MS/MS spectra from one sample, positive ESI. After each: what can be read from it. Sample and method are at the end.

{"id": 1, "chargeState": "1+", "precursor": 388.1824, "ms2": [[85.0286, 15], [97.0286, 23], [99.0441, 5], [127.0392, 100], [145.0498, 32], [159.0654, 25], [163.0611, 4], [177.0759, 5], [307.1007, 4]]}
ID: Likely formula C14H26O11 ([M+NH4]+, ion C14H30NO11+). Likely class: Organooxygen compounds. Estimated probability 0.96. Retention 0.9 min.
Annotated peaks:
  177.0759 C7H13O5+
  163.0611 C6H11O5+
  159.0654 C7H11O4+
  145.0498 C6H9O4+
  127.0392 C6H7O3+
  99.0441 C5H7O2+
  97.0286 C5H5O2+
  85.0286 C4H5O2+

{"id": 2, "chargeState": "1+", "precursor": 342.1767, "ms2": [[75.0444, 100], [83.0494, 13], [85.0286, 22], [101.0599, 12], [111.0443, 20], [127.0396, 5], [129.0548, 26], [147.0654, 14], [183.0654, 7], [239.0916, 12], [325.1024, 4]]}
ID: Likely formula C13H24O9 ([M+NH4]+, ion C13H28NO9+). Likely class: Organooxygen compounds. Estimated probability 1.00. Retention 0.9 min.
Annotated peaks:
  239.0916 C12H15O5+ loss of CH13NO4
  183.0654 C9H11O4+ loss of C4H17NO5
  147.0654 C6H11O4+ loss of C7H17NO5
  129.0548 C6H9O3+
  127.0396 C6H7O3+
  111.0443 C6H7O2+
  101.0599 C5H9O2+
  85.0286 C4H5O2+
  83.0494 C5H7O+
  75.0444 C3H7O2+

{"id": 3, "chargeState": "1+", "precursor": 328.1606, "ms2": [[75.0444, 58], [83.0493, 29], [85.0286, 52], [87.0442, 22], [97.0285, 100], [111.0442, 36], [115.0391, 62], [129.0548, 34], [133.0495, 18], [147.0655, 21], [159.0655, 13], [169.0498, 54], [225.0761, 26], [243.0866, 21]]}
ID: Likely formula C12H22O9 ([M+NH4]+, ion C12H26NO9+). Likely class: Organooxygen compounds. Estimated probability 0.96. Retention 1.0 min.
Annotated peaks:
  243.0866 C11H15O6+ loss of CH11NO3
  225.0761 C11H13O5+ loss of CH13NO4
  169.0498 C8H9O4+ loss of C4H17NO5
  159.0655 C7H11O4+ loss of C5H15NO5
  147.0655 C6H11O4+ loss of C6H15NO5
  133.0495 C5H9O4+ loss of C7H17NO5
  129.0548 C6H9O3+ loss of C6H17NO6
  115.0391 C5H7O3+
  111.0442 C6H7O2+
  97.0285 C5H5O2+
  87.0442 C4H7O2+
  85.0286 C4H5O2+
  83.0493 C5H7O+
  75.0444 C3H7O2+

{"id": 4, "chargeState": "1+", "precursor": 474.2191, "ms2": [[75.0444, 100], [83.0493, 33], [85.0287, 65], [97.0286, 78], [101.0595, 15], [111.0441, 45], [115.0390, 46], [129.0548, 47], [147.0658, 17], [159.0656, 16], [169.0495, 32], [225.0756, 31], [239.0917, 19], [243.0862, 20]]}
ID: Likely formula C18H32O13 ([M+NH4]+, ion C18H36NO13+). Estimated probability 0.94. Retention 1.0 min.
Annotated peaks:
  243.0862 C11H15O6+
  239.0917 C12H15O5+
  225.0756 C11H13O5+
  169.0495 C8H9O4+
  159.0656 C7H11O4+
  147.0658 C6H11O4+
  129.0548 C6H9O3+
  115.0390 C5H7O3+
  111.0441 C6H7O2+
  101.0595 C5H9O2+
  97.0286 C5H5O2+
  85.0287 C4H5O2+
  83.0493 C5H7O+
  75.0444 C3H7O2+

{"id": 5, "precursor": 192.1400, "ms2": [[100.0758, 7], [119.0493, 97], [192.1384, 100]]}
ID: No annotation. Retention 1.0 min.

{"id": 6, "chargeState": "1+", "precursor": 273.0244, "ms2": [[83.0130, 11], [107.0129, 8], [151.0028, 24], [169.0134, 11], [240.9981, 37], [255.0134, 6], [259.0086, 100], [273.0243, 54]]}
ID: The ion is best explained as C10H9O9+. Retention 1.1 min.
Annotated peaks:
  273.0243 C10H9O9+ (precursor)
  259.0086 C9H7O9+ loss of CH2
  255.0134 C10H7O8+ loss of H2O
  240.9981 C9H5O8+ loss of CH4O
  169.0134 C7H5O5+ loss of C3H4O4
  83.0130 C4H3O2+ loss of C6H6O7

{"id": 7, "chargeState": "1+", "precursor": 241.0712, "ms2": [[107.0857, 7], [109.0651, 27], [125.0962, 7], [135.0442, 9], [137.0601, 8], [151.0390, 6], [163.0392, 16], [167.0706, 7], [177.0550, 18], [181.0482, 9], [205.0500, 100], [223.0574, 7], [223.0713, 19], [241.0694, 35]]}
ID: Likely formula C11H12O6 ([M+H]+, ion C11H13O6+). Estimated probability 0.98. Retention 1.1 min.
Annotated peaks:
  241.0694 C11H13O6+ (precursor)
  205.0500 C11H9O4+ loss of 2 H2O
  177.0550 C10H9O3+ loss of CH2O2 + H2O
  167.0706 C9H11O3+ loss of C2H2O3
  163.0392 C9H7O3+ loss of C2H6O3
  151.0390 C8H7O3+ loss of C3H6O3
  137.0601 C8H9O2+ loss of C3H4O4
  135.0442 C8H7O2+ loss of C3H6O4
  125.0962 C8H13O+ loss of C3O5
  109.0651 C7H9O+ loss of C4H4O5
  107.0857 C8H11+ loss of C3H2O6

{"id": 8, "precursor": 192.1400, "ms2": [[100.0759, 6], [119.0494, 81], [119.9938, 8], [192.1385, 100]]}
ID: No confident match or formula. Retention 1.1 min.

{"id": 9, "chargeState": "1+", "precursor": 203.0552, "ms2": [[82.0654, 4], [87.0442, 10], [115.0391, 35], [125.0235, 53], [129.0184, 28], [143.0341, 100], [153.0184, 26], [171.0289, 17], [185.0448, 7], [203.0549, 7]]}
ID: Composition C8H11O6+; not identified further. Estimated probability 1.00. Retention 1.4 min.
Annotated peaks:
  203.0549 C8H11O6+ (precursor)
  185.0448 C8H9O5+ loss of H2O
  171.0289 C7H7O5+ loss of CH4O
  153.0184 C7H5O4+ loss of CH6O2
  143.0341 C6H7O4+ loss of C2H4O2
  129.0184 C5H5O4+ loss of C3H6O2
  125.0235 C6H5O3+ loss of C2H6O3
  115.0391 C5H7O3+ loss of C3H4O3
  87.0442 C4H7O2+ loss of C4H4O4

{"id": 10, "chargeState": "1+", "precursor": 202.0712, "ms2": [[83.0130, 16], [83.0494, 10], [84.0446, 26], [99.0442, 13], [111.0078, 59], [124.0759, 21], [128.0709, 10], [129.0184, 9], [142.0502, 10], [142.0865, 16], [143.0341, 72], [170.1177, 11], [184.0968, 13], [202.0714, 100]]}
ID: Composition C8H12NO5+; not identified further. Estimated probability 0.91. Retention 1.4 min.
Annotated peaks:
  202.0714 C8H12NO5+ (precursor)
  143.0341 C6H7O4+ loss of C2H5NO
  142.0502 C6H8NO3+ loss of C2H4O2
  129.0184 C5H5O4+ loss of C3H7NO
  128.0709 C6H10NO2+ loss of C2H2O3
  124.0759 C7H10NO+ loss of CH2O4
  111.0078 C5H3O3+ loss of C3H9NO2
  99.0442 C5H7O2+ loss of C3H5NO3
  84.0446 C4H6NO+ loss of C4H6O4
  83.0494 C5H7O+ loss of C3H5NO4
  83.0130 C4H3O2+ loss of C4H9NO3

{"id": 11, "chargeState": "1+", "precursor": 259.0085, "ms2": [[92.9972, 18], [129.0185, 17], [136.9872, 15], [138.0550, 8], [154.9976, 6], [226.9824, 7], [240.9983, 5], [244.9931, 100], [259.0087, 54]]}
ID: The ion is best explained as C9H7O9+. Retention 1.6 min.
Annotated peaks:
  259.0087 C9H7O9+ (precursor)
  244.9931 C8H5O9+ loss of CH2
  240.9983 C9H5O8+ loss of H2O
  129.0185 C5H5O4+ loss of C4H2O5

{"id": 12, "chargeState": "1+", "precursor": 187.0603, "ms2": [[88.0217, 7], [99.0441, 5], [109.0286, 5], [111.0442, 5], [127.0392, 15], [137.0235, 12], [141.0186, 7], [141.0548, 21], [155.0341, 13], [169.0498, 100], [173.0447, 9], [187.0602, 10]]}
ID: Likely formula C8H10O5 ([M+H]+, ion C8H11O5+). Estimated probability 0.96. Retention 1.6 min.
Annotated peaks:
  187.0602 C8H11O5+ (precursor)
  173.0447 C7H9O5+ loss of CH2
  169.0498 C8H9O4+ loss of H2O
  155.0341 C7H7O4+ loss of CH4O
  141.0548 C7H9O3+ loss of CH2O2
  141.0186 C6H5O4+ loss of C2H6O
  137.0235 C7H5O3+ loss of CH6O2
  127.0392 C6H7O3+ loss of C2H4O2
  111.0442 C6H7O2+ loss of C2H4O3
  109.0286 C6H5O2+ loss of C2H6O3
  99.0441 C5H7O2+ loss of C3H4O3

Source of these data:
Source given for the study: environmental samples
Acquired on: Q Exactive
Preparation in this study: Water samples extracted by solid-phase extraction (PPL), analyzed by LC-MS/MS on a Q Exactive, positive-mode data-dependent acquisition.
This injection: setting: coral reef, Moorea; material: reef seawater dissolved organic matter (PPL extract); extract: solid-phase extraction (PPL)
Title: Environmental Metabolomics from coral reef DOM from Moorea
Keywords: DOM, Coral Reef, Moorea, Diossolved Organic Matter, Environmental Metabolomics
